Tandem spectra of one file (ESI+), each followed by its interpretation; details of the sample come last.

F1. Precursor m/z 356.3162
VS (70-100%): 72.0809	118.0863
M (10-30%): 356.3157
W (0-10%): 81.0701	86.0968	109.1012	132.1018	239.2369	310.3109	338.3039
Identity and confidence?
Ion C21H42NO3+, likely [M+H]+ of C21H41NO3; structure open. Retention time: 16.2 min.
Possible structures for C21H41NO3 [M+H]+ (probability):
  N-Palmitoyl valine, CCCCCCCCCCCCCCCC(=O)NC(C(=O)O)C(C)C, p=0.30
  2-(hexadecanoylamino)pentanoic acid, CCCCCCCCCCCCCCCC(=O)NC(CCC)C(=O)O, p=0.04
  other, p=0.66
Fragment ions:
  356.3157: C21H42NO3+ precursor
  310.3109: C20H40NO+
  132.1018: C6H14NO2+
  118.0863: C5H12NO2+
  86.0968: C5H12N+
  72.0809: C4H10N+

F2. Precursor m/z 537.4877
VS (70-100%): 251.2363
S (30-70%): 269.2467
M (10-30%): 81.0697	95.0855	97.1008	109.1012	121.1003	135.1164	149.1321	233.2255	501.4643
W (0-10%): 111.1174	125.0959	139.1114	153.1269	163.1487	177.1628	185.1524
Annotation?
Ion formula C34H65O4+; adduct and structure open. Retention time: 16.3 min.
Fragment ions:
  501.4643: C34H61O2+
  269.2467: C17H33O2+
  251.2363: C17H31O+
  233.2255: C17H29+
  177.1628: C13H21+
  163.1487: C12H19+
  153.1269: C10H17O+
  149.1321: C11H17+
  139.1114: C9H15O+
  135.1164: C10H15+
  125.0959: C8H13O+
  121.1003: C9H13+
  111.1174: C8H15+
  109.1012: C8H13+
  97.1008: C7H13+
  95.0855: C7H11+
  81.0697: C6H9+

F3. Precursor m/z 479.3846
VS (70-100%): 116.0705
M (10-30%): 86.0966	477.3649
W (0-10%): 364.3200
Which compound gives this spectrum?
Ion C28H51N2O4+, likely [M+H]+ of C28H50N2O4; structure open. Class: Carboxylic acids and derivatives. Retention time: 16.1 min.
Fragment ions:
  364.3200: C23H42NO2+
  116.0705: C5H10NO2+
  86.0966: C5H12N+

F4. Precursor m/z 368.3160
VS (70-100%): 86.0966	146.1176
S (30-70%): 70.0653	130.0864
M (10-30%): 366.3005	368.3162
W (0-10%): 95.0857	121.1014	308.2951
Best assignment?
Ion formula C22H42NO3+; adduct and structure open. Retention time: 16.5 min.
Fragment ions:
  368.3162: C22H42NO3+ precursor
  308.2951: C20H38NO+
  146.1176: C7H16NO2+
  130.0864: C6H12NO2+
  121.1014: C9H13+
  86.0966: C5H12N+
  70.0653: C4H8N+

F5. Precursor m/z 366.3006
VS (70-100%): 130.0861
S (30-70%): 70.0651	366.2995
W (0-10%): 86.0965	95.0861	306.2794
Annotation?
Ion C22H40NO3+, likely [M+H]+ of C22H39NO3; structure open. Retention time: 16.3 min.
Possible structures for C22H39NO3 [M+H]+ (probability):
  CCCCCCC=CCCCCCCCC(=O)N1CCCC1C(=O)OC (in silico), p=0.15
  other, p=0.85
Fragment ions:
  366.2995: C22H40NO3+ precursor
  306.2794: C20H36NO+
  130.0861: C6H12NO2+
  70.0651: C4H8N+

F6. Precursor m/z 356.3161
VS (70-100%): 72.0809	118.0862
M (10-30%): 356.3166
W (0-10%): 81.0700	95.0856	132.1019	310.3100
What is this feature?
Ion C21H42NO3+, likely [M+H]+ of C21H41NO3; structure open. Retention time: 16.2 min.
Possible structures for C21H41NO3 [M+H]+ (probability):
  N-Palmitoyl valine, CCCCCCCCCCCCCCCC(=O)NC(C(=O)O)C(C)C, p=0.30
  2-(hexadecanoylamino)pentanoic acid, CCCCCCCCCCCCCCCC(=O)NC(CCC)C(=O)O, p=0.04
  other, p=0.66
Fragment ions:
  356.3166: C21H42NO3+ precursor
  310.3100: C20H40NO+
  132.1019: C6H14NO2+
  118.0862: C5H12NO2+
  95.0856: C7H11+
  72.0809: C4H10N+

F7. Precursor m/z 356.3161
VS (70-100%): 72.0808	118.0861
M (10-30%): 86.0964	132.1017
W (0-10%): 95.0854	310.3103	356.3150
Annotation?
Ion C21H42NO3+, likely [M+H]+ of C21H41NO3; structure open. Retention time: 16.2 min.
Possible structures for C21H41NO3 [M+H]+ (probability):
  N-Palmitoyl valine, CCCCCCCCCCCCCCCC(=O)NC(C(=O)O)C(C)C, p=0.30
  2-(hexadecanoylamino)pentanoic acid, CCCCCCCCCCCCCCCC(=O)NC(CCC)C(=O)O, p=0.04
  other, p=0.66
Fragment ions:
  356.3150: C21H42NO3+ precursor
  310.3103: C20H40NO+
  132.1017: C6H14NO2+
  118.0861: C5H12NO2+
  95.0854: C7H11+
  86.0964: C5H12N+
  72.0808: C4H10N+

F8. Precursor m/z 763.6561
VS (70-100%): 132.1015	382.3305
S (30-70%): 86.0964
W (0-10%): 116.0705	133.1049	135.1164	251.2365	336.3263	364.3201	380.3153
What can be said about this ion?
Ion formula C46H87N2O6+; adduct and structure open. Retention time: 16.3 min.
Fragment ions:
  382.3305: C23H44NO3+
  132.1015: C6H14NO2+
  86.0964: C5H12N+

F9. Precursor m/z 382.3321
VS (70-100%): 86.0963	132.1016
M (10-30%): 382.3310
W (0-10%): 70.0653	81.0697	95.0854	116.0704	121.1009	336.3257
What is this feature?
Ion formula C23H44NO3+; adduct and structure open. Retention time: 16.3 min.
Fragment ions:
  382.3310: C23H44NO3+ precursor
  336.3257: C22H42NO+
  132.1016: C6H14NO2+
  116.0704: C5H10NO2+
  95.0854: C7H11+
  86.0963: C5H12N+

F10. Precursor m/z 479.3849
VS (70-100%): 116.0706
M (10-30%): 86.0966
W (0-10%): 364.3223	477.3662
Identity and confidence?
Ion C28H51N2O4+, likely [M+H]+ of C28H50N2O4; structure open. Retention time: 16.1 min.
Fragment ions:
  364.3223: C23H42NO2+
  116.0706: C5H10NO2+
  86.0966: C5H12N+

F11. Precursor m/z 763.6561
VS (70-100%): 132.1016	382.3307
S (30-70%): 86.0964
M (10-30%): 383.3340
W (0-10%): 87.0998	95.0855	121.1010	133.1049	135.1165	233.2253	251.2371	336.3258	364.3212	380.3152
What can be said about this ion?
Ion formula C46H87N2O6+; adduct and structure open. Retention time: 16.3 min.
Fragment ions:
  382.3307: C23H44NO3+
  132.1016: C6H14NO2+
  86.0964: C5H12N+

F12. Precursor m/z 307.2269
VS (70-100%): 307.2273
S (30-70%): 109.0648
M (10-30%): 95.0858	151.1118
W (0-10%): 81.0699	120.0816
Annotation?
Level 4: C19H31O3+. Retention time: 16.0 min.
Fragment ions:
  307.2273: C19H31O3+ precursor
  151.1118: C10H15O+
  109.0648: C7H9O+
  95.0858: C7H11+
  81.0699: C6H9+

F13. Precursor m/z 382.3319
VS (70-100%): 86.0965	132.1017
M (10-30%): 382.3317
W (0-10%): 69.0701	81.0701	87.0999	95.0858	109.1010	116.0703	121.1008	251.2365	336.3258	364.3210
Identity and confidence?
Ion formula C23H44NO3+; adduct and structure open. Retention time: 16.3 min.
Fragment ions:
  382.3317: C23H44NO3+ precursor
  336.3258: C22H42NO+
  132.1017: C6H14NO2+
  95.0858: C7H11+
  86.0965: C5H12N+

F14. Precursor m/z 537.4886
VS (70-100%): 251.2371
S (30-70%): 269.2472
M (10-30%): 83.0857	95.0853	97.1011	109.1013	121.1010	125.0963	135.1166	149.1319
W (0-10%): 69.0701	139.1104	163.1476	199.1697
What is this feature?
Ion formula C34H65O4+; adduct and structure open. Retention time: 16.4 min.
Fragment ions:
  269.2472: C17H33O2+
  251.2371: C17H31O+
  199.1697: C12H23O2+
  163.1476: C12H19+
  149.1319: C11H17+
  135.1166: C10H15+
  125.0963: C8H13O+
  121.1010: C9H13+
  109.1013: C8H13+
  97.1011: C7H13+
  95.0853: C7H11+
  83.0857: C6H11+
  69.0701: C5H9+

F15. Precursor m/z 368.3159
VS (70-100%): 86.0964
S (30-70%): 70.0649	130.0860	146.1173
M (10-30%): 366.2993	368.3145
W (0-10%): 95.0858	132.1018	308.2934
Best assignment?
Ion formula C22H42NO3+; adduct and structure open. Retention time: 16.5 min.
Fragment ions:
  368.3145: C22H42NO3+ precursor
  308.2934: C20H38NO+
  146.1173: C7H16NO2+
  132.1018: C6H14NO2+
  130.0860: C6H12NO2+
  86.0964: C5H12N+
  70.0649: C4H8N+

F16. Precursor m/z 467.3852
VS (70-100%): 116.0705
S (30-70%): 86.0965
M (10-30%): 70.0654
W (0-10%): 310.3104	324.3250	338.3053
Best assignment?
Ion C27H51N2O4+, likely [M+H]+ of C27H50N2O4; structure open. Retention time: 16.4 min.
Fragment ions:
  338.3053: C21H40NO2+
  310.3104: C20H40NO+
  116.0705: C5H10NO2+
  86.0965: C5H12N+
  70.0654: C4H8N+

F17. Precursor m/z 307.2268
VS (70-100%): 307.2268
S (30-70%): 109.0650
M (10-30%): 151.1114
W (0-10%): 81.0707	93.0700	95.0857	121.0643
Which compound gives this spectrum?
Ion formula C19H31O3+; adduct and structure open. Retention time: 16.0 min.
Fragment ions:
  307.2268: C19H31O3+ precursor
  151.1114: C10H15O+
  121.0643: C8H9O+
  109.0650: C7H9O+
  95.0857: C7H11+
  93.0700: C7H9+
  81.0707: C6H9+

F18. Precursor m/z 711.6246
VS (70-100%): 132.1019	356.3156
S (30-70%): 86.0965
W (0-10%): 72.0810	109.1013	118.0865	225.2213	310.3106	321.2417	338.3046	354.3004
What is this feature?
Ion formula C42H83N2O6+; adduct and structure open. Class: Carboxylic acids and derivatives. Retention time: 16.0 min.
Fragment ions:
  356.3156: C21H42NO3+
  132.1019: C6H14NO2+
  118.0865: C5H12NO2+
  86.0965: C5H12N+

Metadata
Species: Pseudoalteromonas
Acquired on: impact II
Study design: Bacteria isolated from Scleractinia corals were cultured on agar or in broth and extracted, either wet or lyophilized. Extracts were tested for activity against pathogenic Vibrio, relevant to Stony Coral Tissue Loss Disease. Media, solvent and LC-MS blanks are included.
Run details: medium: agar; strain: Cnat-2-18; extract: Wet
Project: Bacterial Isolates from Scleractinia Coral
